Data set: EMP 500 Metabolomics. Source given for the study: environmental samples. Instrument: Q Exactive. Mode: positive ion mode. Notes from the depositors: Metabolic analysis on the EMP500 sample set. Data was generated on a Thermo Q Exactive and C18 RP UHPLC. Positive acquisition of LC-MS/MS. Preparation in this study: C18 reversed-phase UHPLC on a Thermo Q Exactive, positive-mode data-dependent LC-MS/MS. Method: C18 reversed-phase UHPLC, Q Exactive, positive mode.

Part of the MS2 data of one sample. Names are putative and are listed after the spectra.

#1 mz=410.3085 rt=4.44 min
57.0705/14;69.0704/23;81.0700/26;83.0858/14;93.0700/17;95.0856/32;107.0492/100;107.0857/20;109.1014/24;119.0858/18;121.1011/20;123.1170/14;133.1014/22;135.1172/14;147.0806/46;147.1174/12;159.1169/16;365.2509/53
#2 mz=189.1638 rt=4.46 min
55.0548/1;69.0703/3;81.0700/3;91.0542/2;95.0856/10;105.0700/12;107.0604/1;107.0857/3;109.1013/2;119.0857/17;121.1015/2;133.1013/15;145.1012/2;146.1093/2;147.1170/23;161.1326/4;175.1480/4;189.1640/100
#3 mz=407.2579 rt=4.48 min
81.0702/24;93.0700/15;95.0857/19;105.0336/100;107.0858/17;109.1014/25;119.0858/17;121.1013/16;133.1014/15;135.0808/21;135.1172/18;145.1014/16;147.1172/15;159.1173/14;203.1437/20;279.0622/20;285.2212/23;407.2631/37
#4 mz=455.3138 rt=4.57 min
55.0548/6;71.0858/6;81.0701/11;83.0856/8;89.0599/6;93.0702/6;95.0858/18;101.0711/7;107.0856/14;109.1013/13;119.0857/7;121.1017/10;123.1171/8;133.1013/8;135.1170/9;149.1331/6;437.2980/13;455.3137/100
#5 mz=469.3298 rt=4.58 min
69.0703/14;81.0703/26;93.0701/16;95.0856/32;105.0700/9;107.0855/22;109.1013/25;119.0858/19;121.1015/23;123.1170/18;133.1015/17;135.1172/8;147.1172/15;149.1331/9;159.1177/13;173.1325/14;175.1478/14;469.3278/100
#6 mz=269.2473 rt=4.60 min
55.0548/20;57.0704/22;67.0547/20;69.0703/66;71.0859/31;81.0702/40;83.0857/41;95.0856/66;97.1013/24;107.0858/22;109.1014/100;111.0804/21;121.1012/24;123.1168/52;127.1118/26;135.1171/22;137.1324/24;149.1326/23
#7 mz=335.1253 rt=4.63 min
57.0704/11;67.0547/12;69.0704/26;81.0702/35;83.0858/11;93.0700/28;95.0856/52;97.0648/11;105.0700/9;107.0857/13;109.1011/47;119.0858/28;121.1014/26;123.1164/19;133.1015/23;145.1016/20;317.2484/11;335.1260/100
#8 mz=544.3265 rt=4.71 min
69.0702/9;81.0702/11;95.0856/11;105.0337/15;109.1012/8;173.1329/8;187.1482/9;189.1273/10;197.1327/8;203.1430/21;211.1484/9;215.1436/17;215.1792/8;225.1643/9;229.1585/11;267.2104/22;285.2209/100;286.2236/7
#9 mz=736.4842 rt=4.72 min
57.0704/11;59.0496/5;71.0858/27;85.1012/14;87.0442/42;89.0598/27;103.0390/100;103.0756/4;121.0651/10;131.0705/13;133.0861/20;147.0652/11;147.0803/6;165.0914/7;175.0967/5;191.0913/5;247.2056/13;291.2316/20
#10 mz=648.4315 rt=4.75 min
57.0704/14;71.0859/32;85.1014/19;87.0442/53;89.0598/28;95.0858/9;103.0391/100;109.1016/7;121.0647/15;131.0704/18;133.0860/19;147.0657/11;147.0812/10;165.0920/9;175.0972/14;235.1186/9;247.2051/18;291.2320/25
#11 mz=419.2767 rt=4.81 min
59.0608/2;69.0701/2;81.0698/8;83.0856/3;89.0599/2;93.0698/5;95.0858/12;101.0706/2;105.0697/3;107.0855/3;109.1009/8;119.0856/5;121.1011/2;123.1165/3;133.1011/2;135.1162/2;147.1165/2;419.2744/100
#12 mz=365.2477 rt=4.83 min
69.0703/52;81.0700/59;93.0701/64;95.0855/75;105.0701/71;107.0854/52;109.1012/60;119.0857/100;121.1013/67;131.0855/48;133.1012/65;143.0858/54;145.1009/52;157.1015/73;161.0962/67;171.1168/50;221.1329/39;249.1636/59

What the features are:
1 (410.3085): Ion C24H44NO2S+; neutral C24H43NO2S, RDBE 4; structure open.
Assigned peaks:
- 57.0705 C4H9+
- 69.0704 C5H9+
- 81.0700 C6H9+
- 83.0858 C6H11+
- 93.0700 C7H9+
- 95.0856 C7H11+
- 107.0492 C7H7O+
- 107.0857 C8H11+
- 109.1014 C8H13+
- 119.0858 C9H11+
- 121.1011 C9H13+
- 123.1170 C9H15+
- 133.1014 C10H13+
- 135.1172 C10H15+
- 147.0806 C10H11O+
- 147.1174 C11H15+
- 159.1169 C12H15+
- 365.2509 C22H37O2S+ loss of C2H7N
2 (189.1638): The ion is C14H21+.
Assigned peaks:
- 55.0548 C4H7+
- 69.0703 C5H9+
- 81.0700 C6H9+
- 91.0542 C7H7+ loss of C7H14
- 95.0856 C7H11+ loss of C7H10
- 105.0700 C8H9+ loss of C6H12
- 107.0857 C8H11+ loss of C6H10
- 109.1013 C8H13+ loss of C6H8
- 119.0857 C9H11+ loss of C5H10
- 121.1015 C9H13+ loss of C5H8
- 133.1013 C10H13+ loss of C4H8
- 145.1012 C11H13+ loss of C3H8
- 147.1170 C11H15+ loss of C3H6
- 161.1326 C12H17+ loss of C2H4
- 175.1480 C13H19+ loss of CH2
- 189.1640 precursor
3 (407.2579): The ion is C27H35O3+. Likely class: Prenol lipids.
Assigned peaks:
- 81.0702 C6H9+
- 93.0700 C7H9+
- 95.0857 C7H11+
- 105.0336 C7H5O+
- 107.0858 C8H11+
- 109.1014 C8H13+
- 119.0858 C9H11+
- 121.1013 C9H13+
- 133.1014 C10H13+
- 135.0808 C9H11O+
- 135.1172 C10H15+
- 145.1014 C11H13+
- 147.1172 C11H15+
- 159.1173 C12H15+
- 203.1437 C14H19O+
- 285.2212 C20H29O+
- 407.2631 precursor
4 (455.3138): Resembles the [M+H-H2O]+ spectrum of enoxolone (CC1(C(=O)O)CCC2(C)CCC3(C)C(=CC(=O)C4C5(C)CCC(O)C(C)(C)C5CCC43C)C2C1, m/z 453.3363); the precursor differs by +O -CH2. Ion formula C29H43O4+. The link is tentative.
Assigned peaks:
- 55.0548 C4H7+
- 81.0701 C6H9+
- 83.0856 C6H11+
- 93.0702 C7H9+
- 95.0858 C7H11+
- 107.0856 C8H11+
- 109.1013 C8H13+
- 119.0857 C9H11+
- 121.1017 C9H13+
- 123.1171 C9H15+
- 133.1013 C10H13+
- 135.1170 C10H15+
- 149.1331 C11H17+
- 455.3137 precursor
5 (469.3298): No annotation.
6 (269.2473): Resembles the [M+H]+ spectrum of FA 18:1 (m/z 283.2632); the precursor differs by -CH2. That gives C17H32O2 ([M+H]+). Reads as one CH2 fewer (demethylated form or lower homolog). The scaffold is a hypothesis.
Assigned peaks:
- 55.0548 C4H7+
- 57.0704 C4H9+
- 67.0547 C5H7+
- 69.0703 C5H9+
- 71.0859 C5H11+
- 81.0702 C6H9+
- 83.0857 C6H11+
- 95.0856 C7H11+
- 97.1013 C7H13+
- 107.0858 C8H11+
- 109.1014 C8H13+
- 111.0804 C7H11O+
- 121.1012 C9H13+
- 123.1168 C9H15+
- 127.1118 C8H15O+
- 135.1171 C10H15+
- 137.1324 C10H17+
7 (335.1253): The ion is C19H20NaO4+. This ion alone may not settle the call.
Assigned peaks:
- 57.0704 C4H9+
- 67.0547 C5H7+
- 69.0704 C5H9+
- 81.0702 C6H9+
- 83.0858 C6H11+
- 93.0700 C7H9+
- 95.0856 C7H11+
- 97.0648 C6H9O+
- 105.0700 C8H9+
- 107.0857 C8H11+
- 109.1011 C8H13+
- 119.0858 C9H11+
- 121.1014 C9H13+
- 123.1164 C9H15+
- 133.1015 C10H13+
- 145.1016 C11H13+
- 335.1260 precursor
8 (544.3265): Ion C31H46NO7+, likely [M+NH4]+ of C31H42O7; structure open. Likely class: Prenol lipids.
Assigned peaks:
- 69.0702 C5H9+
- 81.0702 C6H9+
- 95.0856 C7H11+
- 105.0337 C7H5O+
- 109.1012 C8H13+
- 173.1329 C13H17+
- 187.1482 C14H19+
- 189.1273 C13H17O+
- 197.1327 C15H17+
- 203.1430 C14H19O+
- 211.1484 C16H19+
- 215.1436 C15H19O+
- 215.1792 C16H23+
- 225.1643 C17H21+
- 229.1585 C16H21O+
- 267.2104 C20H27+
- 285.2209 C20H29O+
9 (736.4842): Ion C37H70NO13+, likely [M+NH4]+ of C37H66O13; structure open. Likely class: Phenol ethers.
Ranked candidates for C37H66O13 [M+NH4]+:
- 45% CCCCCCCCCc1ccc(OCCOCCOCCOCCOCCOCCOCCOCCOCCOCCOCC(=O)O)cc1
- 7% CCC(C)CCC(CC)c1ccc(OCCOCCOCCOCCOCCOCCOCCOCCOCCOCCOCC(=O)O)cc1
- 48% something else
Assigned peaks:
- 57.0704 C4H9+
- 59.0496 C3H7O+
- 71.0858 C5H11+
- 85.1012 C6H13+
- 87.0442 C4H7O2+
- 89.0598 C4H9O2+
- 103.0390 C4H7O3+
- 103.0756 C5H11O2+
- 121.0651 C8H9O+
- 131.0705 C6H11O3+
- 133.0861 C6H13O3+
- 147.0652 C6H11O4+
- 147.0803 C10H11O+
- 165.0914 C10H13O2+
- 175.0967 C8H15O4+
- 191.0913 C8H15O5+
- 247.2056 C17H27O+
- 291.2316 C19H31O2+
10 (648.4315): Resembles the [M+NH4]+ spectrum of Nonoxynol-9 (CCCCCCCCCc1ccc(OCCOCCOCCOCCOCCOCCOCCOCCOCCO)cc1, m/z 634.4525); the precursor differs by +O -H2. Ion C33H62NO11+, neutral C33H58O11. The scaffold is a hypothesis.
Assigned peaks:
- 57.0704 C4H9+
- 71.0859 C5H11+
- 85.1014 C6H13+
- 87.0442 C4H7O2+
- 89.0598 C4H9O2+
- 103.0391 C4H7O3+
- 121.0647 C8H9O+
- 131.0704 C6H11O3+
- 133.0860 C6H13O3+
- 147.0657 C6H11O4+
- 147.0812 C10H11O+
- 165.0920 C10H13O2+
- 175.0972 C8H15O4+
- 235.1186 C10H19O6+
- 247.2051 C17H27O+
- 291.2320 C19H31O2+
11 (419.2767): Unknown.
12 (365.2477): The ion is C25H33O2+.
Assigned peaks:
- 69.0703 C5H9+
- 81.0700 C6H9+
- 93.0701 C7H9+
- 95.0855 C7H11+
- 105.0701 C8H9+
- 107.0854 C8H11+
- 109.1012 C8H13+
- 119.0857 C9H11+
- 121.1013 C9H13+
- 131.0855 C10H11+
- 133.1012 C10H13+
- 143.0858 C11H11+
- 145.1009 C11H13+
- 157.1015 C12H13+
- 161.0962 C11H13O+
- 171.1168 C13H15+
- 221.1329 C17H17+
- 249.1636 C19H21+
